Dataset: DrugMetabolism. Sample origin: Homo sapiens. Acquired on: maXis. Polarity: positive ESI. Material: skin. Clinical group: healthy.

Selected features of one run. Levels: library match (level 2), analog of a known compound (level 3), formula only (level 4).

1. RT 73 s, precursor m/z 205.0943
88.9266: 42
115.0285: 51
125.0550: 46
127.0724: 44
132.0749: 57
142.0616: 59
143.0674: 46
144.0811: 40
146.0585: 158 <C9H8NO+ loss of C2H5NO>
157.0886: 46
159.0846: 53
160.0532: 57
169.0874: 70
178.0331: 70
184.0119: 49
186.0750: 44
188.0694: 999 <C11H10NO2+ loss of NH3>
189.0767: 65
Interpretation: C11H12N2O2, seen as [M+H]+; assigned to Tryptophan, NC(Cc1c[nH]c2ccccc12)C(=O)O. Class: Indoles and derivatives.
Candidates for C11H12N2O2 [M+H]+, with the chance of each: Tryptophan, NC(Cc1c[nH]c2ccccc12)C(=O)O (91%) | other (9%)

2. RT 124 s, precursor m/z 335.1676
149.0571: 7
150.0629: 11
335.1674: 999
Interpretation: C13H28NaO8+; most likely C13H28O8 as [M+Na]+. No structure assigned. Class: Glycerolipids. Another ion of the same compound would help confirm this.

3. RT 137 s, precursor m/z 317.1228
149.0567: 953
150.0591: 191
167.0674: 280
178.0601: 111
182.0546: 263
185.0743: 161
194.0548: 768
195.0630: 164 <C10H11O4+ loss of C4H10O4>
197.0781: 841 <C10H13O4+ loss of C4H8O4>
198.0815: 140
209.0787: 999 <C11H13O4+ loss of C3H8O4>
221.0790: 129 <C12H13O4+ loss of C2H8O4>
227.0904: 588 <C11H15O5+ loss of C3H6O3>
235.0953: 135 <C13H15O4+ loss of CH6O4>
251.0936: 221
263.0906: 447 <C14H15O5+ loss of 3 H2O>
281.1034: 514 <C14H17O6+ loss of 2 H2O>
282.1051: 108
Interpretation: Ion formula C14H21O8+; adduct and structure open. Possibly formed in the source.

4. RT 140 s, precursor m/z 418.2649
89.0549: 82
101.0531: 47
133.0827: 221
145.0849: 119 <C7H13O3+>
151.0892: 84
177.1119: 75 <C8H17O4+>
178.1132: 95
189.1086: 200
195.1250: 139
207.1143: 49 <C16H15+>
233.0823: 50
251.1194: 72
260.0778: 49
261.1056: 61
331.0699: 47
401.2379: 999 <C17H37O10+ loss of NH3>
402.2360: 128
418.2603: 199 <precursor>
Interpretation: Ion formula C17H40NO10+; adduct and structure open. Another ion of the same compound would help confirm this.

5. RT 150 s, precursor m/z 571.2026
167.0657: 44
181.0477: 999 <C9H9O4+>
182.0502: 89
199.0580: 113 <C9H11O5+>
211.1031: 30
233.0820: 36
253.0125: 31
259.0950: 37
319.1248: 50 <C10H23O11+>
320.1237: 41
325.0889: 57 <C15H17O8+>
325.1415: 37
337.1145: 54 <C13H21O10+>
338.1317: 33
343.1014: 296 <C15H19O9+>
344.1030: 61
569.1920: 30
569.2543: 30
Interpretation: C26H35O14+; most likely C26H34O14 as [M+H]+. No structure assigned.

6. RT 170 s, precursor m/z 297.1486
133.0610: 91
199.0730: 77 <C13H11O2+ loss of C6H10O>
211.0737: 313 <C14H11O2+ loss of C5H10O>
219.0792: 78 <C16H11O+ loss of C3H10O2>
223.0731: 160 <C15H11O2+ loss of C4H10O>
223.1053: 72
225.0893: 98 <C15H13O2+ loss of C4H8O>
237.0892: 527 <C16H13O2+ loss of C3H8O>
238.0936: 125
250.1009: 96
251.1398: 142 <C18H19O+ loss of CH2O2>
253.1208: 117 <C17H17O2+ loss of C2H4O>
261.1260: 366 <C19H17O+ loss of 2 H2O>
277.1528: 274
279.1382: 999 <C19H19O2+ loss of H2O>
280.1398: 157
295.1640: 150
297.1466: 313 <precursor>
Interpretation: Ion formula C19H21O3+; adduct and structure open.

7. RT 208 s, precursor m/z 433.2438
97.0968: 21
125.0918: 109
171.0986: 160
189.1106: 199 <C9H17O4+>
227.1266: 999 <C12H19O4+>
228.1304: 99
229.1323: 29
235.1346: 31
245.1372: 649 <C12H21O5+ loss of C9H16O4>
246.1407: 85
247.1443: 21
397.2225: 313 <C21H33O7+ loss of 2 H2O>
398.2261: 43
415.2338: 905 <C21H35O8+ loss of H2O>
416.2362: 175
417.2410: 36
431.2078: 22
431.2360: 20
Interpretation: Ion formula probably C21H37O9+.

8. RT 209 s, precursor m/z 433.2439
125.0908: 71
171.0972: 122
189.1100: 126 <C9H17O4+>
227.1257: 891 <C12H19O4+>
228.1302: 69
235.1356: 51
245.1384: 515 <C12H21O5+ loss of C9H16O4>
246.1379: 94
261.1139: 31
377.1562: 32
397.2226: 281 <C21H33O7+ loss of 2 H2O>
398.2208: 86
399.2242: 37
415.2335: 999 <C21H35O8+ loss of H2O>
416.2371: 198
417.2321: 81
431.2402: 80
431.2833: 30
Interpretation: Ion formula probably C21H37O9+.

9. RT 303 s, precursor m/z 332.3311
91.0476: 19
133.0801: 5
149.0568: 22
153.0987: 6
240.2677: 184 <C16H34N+ loss of C7H8>
241.2715: 22
332.3307: 999 <precursor>
Interpretation: [M]+ of C23H42N: Benzyl-dimethyl-tetradecylammonium, CCCCCCCCCCCCCC[N+](C)(C)Cc1ccccc1, or an isomer much like it. Class: Benzene and substituted derivatives.
Candidates for C23H42N [M]+, with the chance of each: Benzyl-dimethyl-tetradecylammonium, CCCCCCCCCCCCCC[N+](C)(C)Cc1ccccc1 (96%) | other (4%)

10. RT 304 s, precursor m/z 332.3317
89.0544: 13
91.0456: 13
133.0807: 7
149.0560: 12
151.0939: 16
240.2670: 175 <C16H34N+ loss of C7H8>
241.2696: 23
332.3312: 999 <precursor>
Interpretation: [M]+ of C23H42N: Benzyl-dimethyl-tetradecylammonium, CCCCCCCCCCCCCC[N+](C)(C)Cc1ccccc1, or an isomer much like it. Class: Benzene and substituted derivatives.
Candidates for C23H42N [M]+, with the chance of each: Benzyl-dimethyl-tetradecylammonium, CCCCCCCCCCCCCC[N+](C)(C)Cc1ccccc1 (95%) | other (5%)

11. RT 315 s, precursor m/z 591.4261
393.3518: 21
411.3627: 999 <C29H47O+ loss of C6H12O6>
412.3664: 328
413.3693: 42
429.3736: 81 <C29H49O2+ loss of C6H10O5>
430.3734: 25
589.4263: 134
591.4257: 123 <precursor>
Interpretation: C35H59O7+; most likely C35H58O7 as [M+H]+. No structure assigned.
Candidates for C35H58O7 [M+H]+, with the chance of each: CCC(CCC(C)C1CCC2C3C(=O)C=C4CC(OC5OC(CO)C(O)C(O)C5O)CCC4(C)C3CCC12C)C(C)C (47%) | other (53%)

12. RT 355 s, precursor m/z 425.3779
95.0804: 132
109.0964: 212
163.1468: 176 <C12H19+>
177.1615: 159 <C13H21+>
189.1613: 159 <C14H21+>
203.1786: 321 <C15H23+>
205.1927: 449 <C15H25+>
206.1981: 143
207.1725: 191 <C14H23O+>
217.1926: 317 <C16H25+>
231.2102: 137 <C17H27+ loss of C13H22O>
243.2095: 162 <C18H27+ loss of C12H22O>
245.2238: 149 <C18H29+ loss of C12H20O>
285.2578: 142 <C21H33+ loss of C9H16O>
329.2828: 286 <C23H37O+ loss of C7H12>
407.3685: 278 <C30H47+ loss of H2O>
423.3596: 378
425.3758: 999 <precursor>
Interpretation: Ion formula C30H49O+; adduct and structure open.

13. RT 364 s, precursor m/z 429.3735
121.0990: 7 <C9H13+>
163.1101: 8 <C11H15O+>
175.1080: 25
185.1282: 9
187.1477: 8 <C14H19+>
213.1630: 8 <C16H21+>
243.1654: 9
253.1955: 12
261.2547: 8 <C19H33+ loss of C10H16O2>
271.2088: 13
311.2967: 11
383.3724: 11
393.3509: 37 <C29H45+ loss of 2 H2O>
394.3541: 8
411.3612: 125 <C29H47O+ loss of H2O>
412.3663: 44
427.3536: 17
429.3732: 999 <precursor>
Interpretation: Ion formula C29H49O2+; adduct and structure open.

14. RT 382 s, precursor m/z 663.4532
87.0371: 49
99.0747: 44
101.0919: 44
108.0810: 96
117.0868: 158
137.1036: 87
166.1250: 45
175.1299: 141
233.1726: 93
383.1384: 57 <C22H24O4P+>
439.2023: 97 <C26H32O4P+>
495.2650: 340 <C30H40O4P+ loss of C12H24>
496.2685: 107
551.3284: 375 <C34H48O4P+ loss of C8H16>
552.3315: 174
607.3917: 491 <C38H56O4P+ loss of C4H8>
608.3959: 252
663.4548: 999 <precursor>
Interpretation: [M+H]+ of C42H63O4P. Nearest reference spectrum Tris(2,4-di-tert-butylphenyl)phosphate, CC(C)(C)c1ccc(OP(=O)(Oc2ccc(C(C)(C)C)cc2C(C)(C)C)Oc2ccc(C(C)(C)C)cc2C(C)(C)C)c(C(C)(C)C)c1; the fit is partial, so an isomer is as likely. Belongs to Organic phosphoric acids and derivatives.

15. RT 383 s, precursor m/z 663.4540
99.0752: 51
108.0807: 69
115.0717: 52
117.0866: 189
175.1297: 170
233.1740: 64
327.0744: 46 <C18H16O4P+>
383.1400: 45 <C22H24O4P+>
439.2037: 126 <C26H32O4P+>
495.2646: 434 <C30H40O4P+ loss of C12H24>
496.2691: 187
551.3270: 502 <C34H48O4P+ loss of C8H16>
552.3313: 152
553.3322: 45
607.3901: 690 <C38H56O4P+ loss of C4H8>
608.3936: 321
609.3953: 73
663.4544: 999 <precursor>
Interpretation: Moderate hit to Tris(2,4-di-tert-butylphenyl)phosphate, CC(C)(C)c1ccc(OP(=O)(Oc2ccc(C(C)(C)C)cc2C(C)(C)C)Oc2ccc(C(C)(C)C)cc2C(C)(C)C)c(C(C)(C)C)c1; C42H63O4P as [M+H]+. The formula is firmer than the structure. Class: Organic acids and derivatives / Organic phosphoric acids and derivatives.

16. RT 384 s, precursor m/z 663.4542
108.0800: 124
115.0712: 86
117.0868: 215
137.1020: 125
166.1263: 73
175.1318: 190
233.1732: 100
327.0785: 88
383.1448: 102
439.2037: 267 <C26H32O4P+>
440.2089: 86
495.2672: 652 <C30H40O4P+ loss of C12H24>
496.2683: 224
551.3290: 714 <C34H48O4P+ loss of C8H16>
552.3321: 280
607.3915: 882 <C38H56O4P+ loss of C4H8>
608.3951: 430
663.4534: 999 <precursor>
Interpretation: Level 3: C42H63O4P | [M+H]+ | Tris(2,4-di-tert-butylphenyl)phosphate or isomer | CC(C)(C)c1cc(C(C)(C)C)ccc1OP(=O)(Oc1ccc(C(C)(C)C)cc1C(C)(C)C)Oc1ccc(C(C)(C)C)cc1C(C)(C)C. Belongs to Organic phosphoric acids and derivatives.

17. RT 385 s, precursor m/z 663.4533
108.0815: 96
115.0711: 78
117.0866: 275
157.1213: 67
175.1295: 303
233.1718: 64
327.0754: 135 <C18H16O4P+>
383.1401: 124 <C22H24O4P+>
439.2054: 161 <C26H32O4P+>
440.2080: 82
495.2667: 687 <C30H40O4P+ loss of C12H24>
496.2710: 189
551.3268: 719 <C34H48O4P+ loss of C8H16>
552.3331: 244
553.3349: 71
607.3911: 812 <C38H56O4P+ loss of C4H8>
608.3974: 324
663.4539: 999 <precursor>
Interpretation: C42H63O4P, [M+H]+: Tris(2,4-di-tert-butylphenyl)phosphate or an isomer (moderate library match). CC(C)(C)c1ccc(OP(=O)(Oc2ccc(C(C)(C)C)cc2C(C)(C)C)Oc2ccc(C(C)(C)C)cc2C(C)(C)C)c(C(C)(C)C)c1. Class: Organic acids and derivatives / Organic phosphoric acids and derivatives.

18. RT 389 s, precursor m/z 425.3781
109.0934: 76
177.1639: 117 <C13H21+>
180.9854: 158
189.1627: 95 <C14H21+>
191.1751: 192
203.1766: 73 <C15H23+>
205.1958: 249 <C15H25+>
206.1985: 81
207.1716: 103 <C14H23O+>
215.1758: 122
217.1938: 185 <C16H25+>
231.2092: 68 <C17H27+ loss of C13H22O>
237.0499: 107
245.2220: 164
271.2380: 83 <C20H31+ loss of C10H18O>
407.3659: 397 <C30H47+ loss of H2O>
423.3601: 74
425.3778: 999 <precursor>
Interpretation: Ion formula C30H49O+; adduct and structure open. Class: Prenol lipids.
